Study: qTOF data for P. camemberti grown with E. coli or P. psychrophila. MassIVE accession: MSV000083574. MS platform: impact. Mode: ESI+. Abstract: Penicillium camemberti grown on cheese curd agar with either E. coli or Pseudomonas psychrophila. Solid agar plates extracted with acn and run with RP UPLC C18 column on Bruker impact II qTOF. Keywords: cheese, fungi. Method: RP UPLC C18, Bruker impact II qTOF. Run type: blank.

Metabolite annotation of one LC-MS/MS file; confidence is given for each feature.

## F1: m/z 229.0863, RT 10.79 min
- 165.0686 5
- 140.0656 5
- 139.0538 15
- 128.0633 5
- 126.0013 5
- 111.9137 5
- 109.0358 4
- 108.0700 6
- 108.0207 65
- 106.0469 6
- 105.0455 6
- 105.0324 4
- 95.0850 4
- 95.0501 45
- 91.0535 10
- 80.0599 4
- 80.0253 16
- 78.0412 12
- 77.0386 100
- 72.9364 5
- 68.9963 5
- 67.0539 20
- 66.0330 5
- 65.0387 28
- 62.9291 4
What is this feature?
Likely formula C14H12O3 ([M+H]+, ion C14H13O3+). Class: Benzene and substituted derivatives.
Possible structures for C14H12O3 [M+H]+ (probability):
oxybenzone, COc1ccc(C(=O)c2ccccc2)c(O)c1, p=0.37
other, p=0.63
Peak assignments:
139.0538 = C11H7+ (C3H6O3 lost)
108.0207 = C6H4O2+•
95.0501 = C6H7O+ (C8H6O2 lost)
91.0535 = C7H7+ (C7H6O3 lost)
80.0253 = C5H4O+•
77.0386 = C6H5+ (C8H8O3 lost)
68.9963 = C3HO2+ (C11H12O lost)
67.0539 = C5H7+ (C9H6O3 lost)
65.0387 = C5H5+ (C9H8O3 lost)

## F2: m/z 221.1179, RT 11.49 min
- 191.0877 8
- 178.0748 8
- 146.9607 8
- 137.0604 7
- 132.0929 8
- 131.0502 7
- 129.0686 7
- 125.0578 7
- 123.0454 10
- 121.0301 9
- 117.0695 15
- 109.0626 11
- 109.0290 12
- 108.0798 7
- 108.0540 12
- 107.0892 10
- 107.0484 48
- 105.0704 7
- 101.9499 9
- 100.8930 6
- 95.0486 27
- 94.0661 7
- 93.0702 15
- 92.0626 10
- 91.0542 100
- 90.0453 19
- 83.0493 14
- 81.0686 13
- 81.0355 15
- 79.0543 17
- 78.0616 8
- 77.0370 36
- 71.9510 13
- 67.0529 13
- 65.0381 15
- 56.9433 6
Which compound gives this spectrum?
The ion is C13H17O3+.
Peak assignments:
137.0604 = C8H9O2+ (C5H8O lost)
131.0502 = C9H7O+ (C4H10O2 lost)
117.0695 = C9H9+ (C4H8O3 lost)
109.0290 = C6H5O2+ (C7H12O lost)
107.0484 = C7H7O+ (C6H10O2 lost)
105.0704 = C8H9+ (C5H8O3 lost)
95.0486 = C6H7O+ (C7H10O2 lost)
93.0702 = C7H9+ (C6H8O3 lost)
92.0626 = C7H8+•
91.0542 = C7H7+ (C6H10O3 lost)
83.0493 = C5H7O+ (C8H10O2 lost)
79.0543 = C6H7+ (C7H10O3 lost)
65.0381 = C5H5+ (C8H12O3 lost)

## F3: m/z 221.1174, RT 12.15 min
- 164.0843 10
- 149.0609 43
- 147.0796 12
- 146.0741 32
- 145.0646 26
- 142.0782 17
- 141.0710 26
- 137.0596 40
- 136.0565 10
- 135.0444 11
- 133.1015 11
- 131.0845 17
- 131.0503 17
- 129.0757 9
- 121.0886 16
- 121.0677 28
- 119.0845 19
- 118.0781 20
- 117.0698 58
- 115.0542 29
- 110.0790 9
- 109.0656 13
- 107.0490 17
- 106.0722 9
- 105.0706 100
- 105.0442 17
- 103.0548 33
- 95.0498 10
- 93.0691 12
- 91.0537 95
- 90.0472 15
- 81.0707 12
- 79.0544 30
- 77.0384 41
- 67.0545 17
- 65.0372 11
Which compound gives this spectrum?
The ion is C13H17O3+.
Peak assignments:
145.0646 = C10H9O+ (C3H8O2 lost)
142.0782 = C11H10+•
137.0596 = C8H9O2+ (C5H8O lost)
135.0444 = C8H7O2+ (C5H10O lost)
133.1015 = C10H13+ (C3H4O3 lost)
118.0781 = C9H10+•
117.0698 = C9H9+ (C4H8O3 lost)
115.0542 = C9H7+ (C4H10O3 lost)
109.0656 = C7H9O+ (C6H8O2 lost)
107.0490 = C7H7O+ (C6H10O2 lost)
105.0706 = C8H9+ (C5H8O3 lost)
103.0548 = C8H7+ (C5H10O3 lost)
95.0498 = C6H7O+ (C7H10O2 lost)
93.0691 = C7H9+ (C6H8O3 lost)
91.0537 = C7H7+ (C6H10O3 lost)
90.0472 = C7H6+•
81.0707 = C6H9+ (C7H8O3 lost)
79.0544 = C6H7+ (C7H10O3 lost)
77.0384 = C6H5+ (C7H12O3 lost)
67.0545 = C5H7+ (C8H10O3 lost)

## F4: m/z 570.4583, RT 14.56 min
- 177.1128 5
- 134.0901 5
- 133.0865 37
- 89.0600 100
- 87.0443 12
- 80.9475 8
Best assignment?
Likely formula C29H60O9 ([M+NH4]+, ion C29H64NO9+).
Possible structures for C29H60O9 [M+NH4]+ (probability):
CCCCCCCCCCCC(C)OCCOCCOCCOCCOCCOCCOCCOCCO, p=0.26
CCCCCCCCCCCCCOCCOCCOCCOCCOCCOCCOCCOCCO, p=0.14
CCCCCCCCCCC(CC)OCCOCCOCCOCCOCCOCCOCCOCCO (in silico), p=0.04
CCCCCCC(CCCCCC)OCCOCCOCCOCCOCCOCCOCCOCCO (in silico), p=0.03
other, p=0.53
Peak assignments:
177.1128 = C8H17O4+
133.0865 = C6H13O3+
89.0600 = C4H9O2+
87.0443 = C4H7O2+

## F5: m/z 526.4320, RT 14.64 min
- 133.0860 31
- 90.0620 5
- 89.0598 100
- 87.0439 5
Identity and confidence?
Likely formula C27H56O8 ([M+NH4]+, ion C27H60NO8+).
Possible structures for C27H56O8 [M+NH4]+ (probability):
CCCCCCCCCCCCCOCCOCCOCCOCCOCCOCCOCCO, p=0.19
CCCCCCCCCCCC(C)OCCOCCOCCOCCOCCOCCOCCO (in silico), p=0.10
other, p=0.71
Peak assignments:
87.0439 = C4H7O2+

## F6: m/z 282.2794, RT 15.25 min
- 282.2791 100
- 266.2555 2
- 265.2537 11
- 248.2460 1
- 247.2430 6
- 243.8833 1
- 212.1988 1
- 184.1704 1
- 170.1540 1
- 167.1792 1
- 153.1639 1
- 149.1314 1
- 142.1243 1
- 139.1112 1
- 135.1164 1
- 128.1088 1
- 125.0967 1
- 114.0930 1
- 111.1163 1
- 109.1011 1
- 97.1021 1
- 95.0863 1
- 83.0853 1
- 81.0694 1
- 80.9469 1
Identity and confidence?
The ion is C18H36NO+.
Peak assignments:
282.2791 = C18H36NO+ precursor
265.2537 = C18H33O+ (NH3 lost)
247.2430 = C18H31+ (H2O + NH3 lost)
184.1704 = C11H22NO+ (C7H14 lost)
170.1540 = C10H20NO+ (C8H16 lost)
167.1792 = C12H23+ (C6H13NO lost)
153.1639 = C11H21+ (C7H15NO lost)
139.1112 = C9H15O+ (C9H21N lost)
135.1164 = C10H15+ (C8H21NO lost)
125.0967 = C8H13O+ (C10H23N lost)
111.1163 = C8H15+ (C10H21NO lost)
109.1011 = C8H13+ (C10H23NO lost)
97.1021 = C7H13+ (C11H23NO lost)
95.0863 = C7H11+ (C11H25NO lost)
83.0853 = C6H11+ (C12H25NO lost)
81.0694 = C6H9+

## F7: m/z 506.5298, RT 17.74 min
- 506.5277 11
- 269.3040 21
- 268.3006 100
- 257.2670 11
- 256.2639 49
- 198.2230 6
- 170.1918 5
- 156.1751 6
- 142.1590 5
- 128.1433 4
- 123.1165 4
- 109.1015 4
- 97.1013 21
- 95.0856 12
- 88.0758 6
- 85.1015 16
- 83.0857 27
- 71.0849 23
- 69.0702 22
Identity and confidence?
The ion is C34H68NO+.
Peak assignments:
506.5277 = C34H68NO+ precursor
268.3006 = C18H38N+
256.2639 = C16H34NO+
156.1751 = C10H22N+
142.1590 = C9H20N+
128.1433 = C8H18N+
123.1165 = C9H15+
109.1015 = C8H13+
97.1013 = C7H13+
95.0856 = C7H11+
88.0758 = C4H10NO+
85.1015 = C6H13+
83.0857 = C6H11+
71.0849 = C5H11+
69.0702 = C5H9+

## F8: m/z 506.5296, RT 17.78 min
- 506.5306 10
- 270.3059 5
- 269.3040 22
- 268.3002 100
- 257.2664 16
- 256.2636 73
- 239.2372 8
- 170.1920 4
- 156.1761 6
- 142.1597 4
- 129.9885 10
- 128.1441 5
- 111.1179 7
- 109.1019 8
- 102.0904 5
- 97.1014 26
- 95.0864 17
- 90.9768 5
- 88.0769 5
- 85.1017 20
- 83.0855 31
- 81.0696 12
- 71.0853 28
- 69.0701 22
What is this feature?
The ion is C34H68NO+.
Peak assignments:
506.5306 = C34H68NO+ precursor
268.3002 = C18H38N+
256.2636 = C16H34NO+
239.2372 = C16H31O+
142.1597 = C9H20N+
128.1441 = C8H18N+
111.1179 = C8H15+
109.1019 = C8H13+
102.0904 = C5H12NO+
97.1014 = C7H13+
95.0864 = C7H11+
85.1017 = C6H13+
83.0855 = C6H11+
81.0696 = C6H9+
71.0853 = C5H11+
69.0701 = C5H9+
